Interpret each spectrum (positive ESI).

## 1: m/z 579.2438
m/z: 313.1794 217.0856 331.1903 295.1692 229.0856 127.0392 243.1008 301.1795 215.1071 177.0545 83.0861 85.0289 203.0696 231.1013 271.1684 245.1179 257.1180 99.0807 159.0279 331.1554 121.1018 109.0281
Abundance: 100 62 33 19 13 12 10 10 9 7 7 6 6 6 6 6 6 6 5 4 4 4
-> C29H39O12+; most likely C29H38O12 as [M+H]+. No structure assigned. Class: Prenol lipids. Estimated probability 0.92. RT 5.7 min.
Peak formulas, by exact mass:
83.0861 = C6H11+
85.0289 = C4H5O2+
99.0807 = C6H11O+
109.0281 = C6H5O2+
121.1018 = C9H13+
127.0392 = C6H7O3+
177.0545 = C10H9O3+
203.0696 = C12H11O3+
215.1071 = C14H15O2+
217.0856 = C13H13O3+
229.0856 = C14H13O3+
231.1013 = C14H15O3+
243.1008 = C15H15O3+
245.1179 = C15H17O3+
257.1180 = C16H17O3+
271.1684 = C18H23O2+
295.1692 = C20H23O2+
301.1795 = C19H25O3+
313.1794 = C20H25O3+
331.1554 = C19H23O5+
331.1903 = C20H27O4+

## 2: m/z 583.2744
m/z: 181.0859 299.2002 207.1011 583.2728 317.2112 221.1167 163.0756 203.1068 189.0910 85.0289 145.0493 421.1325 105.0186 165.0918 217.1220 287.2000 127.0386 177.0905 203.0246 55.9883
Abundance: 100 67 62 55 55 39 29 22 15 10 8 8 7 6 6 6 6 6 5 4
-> The ion is C29H43O12+. Estimated probability 0.99. RT 5.7 min.
Peak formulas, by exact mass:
85.0289 = C4H5O2+
105.0186 = C3H5O4+
127.0386 = C6H7O3+
145.0493 = C6H9O4+
163.0756 = C10H11O2+
165.0918 = C10H13O2+
177.0905 = C11H13O2+
181.0859 = C10H13O3+
189.0910 = C12H13O2+
203.1068 = C13H15O2+
207.1011 = C12H15O3+
217.1220 = C14H17O2+
221.1167 = C13H17O3+
287.2000 = C19H27O2+
299.2002 = C20H27O2+
317.2112 = C20H29O3+
421.1325 = C17H25O12+
583.2728 = precursor

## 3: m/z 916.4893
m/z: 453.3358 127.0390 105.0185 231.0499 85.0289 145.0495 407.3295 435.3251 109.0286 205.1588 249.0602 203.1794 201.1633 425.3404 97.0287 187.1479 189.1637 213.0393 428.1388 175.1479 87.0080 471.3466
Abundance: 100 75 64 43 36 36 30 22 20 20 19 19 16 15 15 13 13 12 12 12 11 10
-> C45H74NO18+; most likely C45H70O18 as [M+NH4]+. No structure assigned. Estimated probability 0.98. RT 5.7 min.
Peak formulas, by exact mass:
85.0289 = C4H5O2+
87.0080 = C3H3O3+
97.0287 = C5H5O2+
105.0185 = C3H5O4+
109.0286 = C6H5O2+
127.0390 = C6H7O3+
145.0495 = C6H9O4+
175.1479 = C13H19+
187.1479 = C14H19+
189.1637 = C14H21+
201.1633 = C15H21+
203.1794 = C15H23+
205.1588 = C14H21O+
213.0393 = C9H9O6+
231.0499 = C9H11O7+
249.0602 = C9H13O8+
407.3295 = C29H43O+
425.3404 = C29H45O2+
428.1388 = C15H26NO13+
435.3251 = C30H43O2+
453.3358 = C30H45O3+
471.3466 = C30H47O4+

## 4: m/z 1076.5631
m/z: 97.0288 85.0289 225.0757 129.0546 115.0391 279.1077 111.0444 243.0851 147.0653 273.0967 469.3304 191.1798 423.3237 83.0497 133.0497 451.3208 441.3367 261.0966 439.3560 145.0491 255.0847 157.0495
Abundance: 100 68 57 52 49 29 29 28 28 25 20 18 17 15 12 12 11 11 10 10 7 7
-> C52H86NO22+; most likely C52H82O22 as [M+NH4]+. No structure assigned. Class: Prenol lipids. Estimated probability 0.99. RT 5.8 min.
Peak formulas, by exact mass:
83.0497 = C5H7O+
85.0289 = C4H5O2+
97.0288 = C5H5O2+
111.0444 = C6H7O2+
115.0391 = C5H7O3+
129.0546 = C6H9O3+
133.0497 = C5H9O4+
145.0491 = C6H9O4+
147.0653 = C6H11O4+
157.0495 = C7H9O4+
191.1798 = C14H23+
225.0757 = C11H13O5+
261.0966 = C11H17O7+
273.0967 = C12H17O7+
279.1077 = C11H19O8+
439.3560 = C30H47O2+
441.3367 = C29H45O3+
451.3208 = C30H43O3+
469.3304 = C30H45O4+
Candidates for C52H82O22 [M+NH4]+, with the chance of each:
CC1=CCC2(C(=O)OC3OC(COC4OC(CO)C(OC5OC(C)C(O)C(OC6OCC(O)C(O)C6O)C5O)C(O)C4O)C(O)C(O)C3O)CCC3(C)C(=CCC4C5(C)CC(O)C(O)C(C)(C)C5CCC43C)C2C1 (12%)
not listed (88%)

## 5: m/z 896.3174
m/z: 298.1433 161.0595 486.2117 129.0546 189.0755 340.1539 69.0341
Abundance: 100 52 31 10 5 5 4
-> C41H54NO21+; most likely C41H53NO21 as [M+H]+. No structure assigned. Class: Organooxygen compounds. Estimated probability 0.97. RT 5.8 min.
Peak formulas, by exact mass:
69.0341 = C4H5O+
129.0546 = C6H9O3+
161.0595 = C10H9O2+
189.0755 = C8H13O5+
298.1433 = C18H20NO3+
340.1539 = C20H22NO4+
486.2117 = C26H32NO8+

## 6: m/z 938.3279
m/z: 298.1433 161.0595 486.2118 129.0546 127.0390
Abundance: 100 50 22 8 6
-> The ion is C43H56NO22+. Class: Organooxygen compounds. Estimated probability 0.98. RT 5.8 min.
Peak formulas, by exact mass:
127.0390 = C6H7O3+
129.0546 = C6H9O3+
161.0595 = C10H9O2+
298.1433 = C18H20NO3+
486.2118 = C26H32NO8+

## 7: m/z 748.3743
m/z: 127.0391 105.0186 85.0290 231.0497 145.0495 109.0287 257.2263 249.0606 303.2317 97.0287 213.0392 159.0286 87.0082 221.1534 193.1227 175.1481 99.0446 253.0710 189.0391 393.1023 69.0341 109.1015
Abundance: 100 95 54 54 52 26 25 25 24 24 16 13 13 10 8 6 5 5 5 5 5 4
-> C35H58NO16+; most likely C35H54O16 as [M+NH4]+. No structure assigned. Estimated probability 0.95. RT 5.9 min.
Peak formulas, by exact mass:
69.0341 = C4H5O+
85.0290 = C4H5O2+
87.0082 = C3H3O3+
97.0287 = C5H5O2+
99.0446 = C5H7O2+
105.0186 = C3H5O4+
109.0287 = C6H5O2+
109.1015 = C8H13+
127.0391 = C6H7O3+
145.0495 = C6H9O4+
159.0286 = C6H7O5+
175.1481 = C13H19+
189.0391 = C7H9O6+
193.1227 = C12H17O2+
213.0392 = C9H9O6+
221.1534 = C14H21O2+
231.0497 = C9H11O7+
249.0606 = C9H13O8+
253.0710 = C12H13O6+
257.2263 = C19H29+
303.2317 = C20H31O2+
393.1023 = C15H21O12+

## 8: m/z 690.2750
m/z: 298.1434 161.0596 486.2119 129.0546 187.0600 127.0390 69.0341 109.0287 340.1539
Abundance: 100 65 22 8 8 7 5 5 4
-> C34H44NO14+; most likely C34H43NO14 as [M+H]+. No structure assigned. Class: Organooxygen compounds. Estimated probability 0.99. RT 5.9 min.
Peak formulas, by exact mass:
69.0341 = C4H5O+
109.0287 = C6H5O2+
127.0390 = C6H7O3+
129.0546 = C6H9O3+
161.0596 = C10H9O2+
187.0600 = C8H11O5+
298.1434 = C18H20NO3+
340.1539 = C20H22NO4+
486.2119 = C26H32NO8+

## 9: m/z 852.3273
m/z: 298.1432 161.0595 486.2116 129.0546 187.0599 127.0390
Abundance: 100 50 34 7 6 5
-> C40H54NO19+; most likely C40H53NO19 as [M+H]+. No structure assigned. Class: Organooxygen compounds. Estimated probability 0.99. RT 5.9 min.
Peak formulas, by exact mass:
127.0390 = C6H7O3+
129.0546 = C6H9O3+
161.0595 = C10H9O2+
187.0599 = C8H11O5+
298.1432 = C18H20NO3+
486.2116 = C26H32NO8+

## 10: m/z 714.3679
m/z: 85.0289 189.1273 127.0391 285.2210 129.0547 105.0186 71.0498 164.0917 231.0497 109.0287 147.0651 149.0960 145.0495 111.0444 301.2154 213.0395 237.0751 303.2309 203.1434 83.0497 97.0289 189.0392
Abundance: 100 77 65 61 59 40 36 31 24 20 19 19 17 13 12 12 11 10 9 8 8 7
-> The ion is C35H56NO14+. Class: Prenol lipids. Estimated probability 0.99. RT 5.9 min.
Peak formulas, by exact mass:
71.0498 = C4H7O+
83.0497 = C5H7O+
85.0289 = C4H5O2+
97.0289 = C5H5O2+
105.0186 = C3H5O4+
109.0287 = C6H5O2+
111.0444 = C6H7O2+
127.0391 = C6H7O3+
129.0547 = C6H9O3+
145.0495 = C6H9O4+
147.0651 = C6H11O4+
149.0960 = C10H13O+
164.0917 = C6H14NO4+
189.0392 = C7H9O6+
189.1273 = C13H17O+
203.1434 = C14H19O+
213.0395 = C9H9O6+
231.0497 = C9H11O7+
237.0751 = C12H13O5+
285.2210 = C20H29O+
301.2154 = C20H29O2+
303.2309 = C20H31O2+

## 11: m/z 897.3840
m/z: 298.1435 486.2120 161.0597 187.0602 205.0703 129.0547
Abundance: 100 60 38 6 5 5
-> No annotation. RT 5.9 min.

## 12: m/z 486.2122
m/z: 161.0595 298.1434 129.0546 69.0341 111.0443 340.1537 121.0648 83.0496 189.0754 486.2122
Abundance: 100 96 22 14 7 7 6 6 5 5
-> The ion is C26H32NO8+. Estimated probability 1.00. RT 6.0 min.
Peak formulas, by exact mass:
69.0341 = C4H5O+
83.0496 = C5H7O+
111.0443 = C6H7O2+
121.0648 = C8H9O+
129.0546 = C6H9O3+
161.0595 = C10H9O2+
189.0754 = C8H13O5+
298.1434 = C18H20NO3+
340.1537 = C20H22NO4+
486.2122 = precursor

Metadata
Source: Teucrium scorodonia
Instrument: Orbitrap Fusion
Study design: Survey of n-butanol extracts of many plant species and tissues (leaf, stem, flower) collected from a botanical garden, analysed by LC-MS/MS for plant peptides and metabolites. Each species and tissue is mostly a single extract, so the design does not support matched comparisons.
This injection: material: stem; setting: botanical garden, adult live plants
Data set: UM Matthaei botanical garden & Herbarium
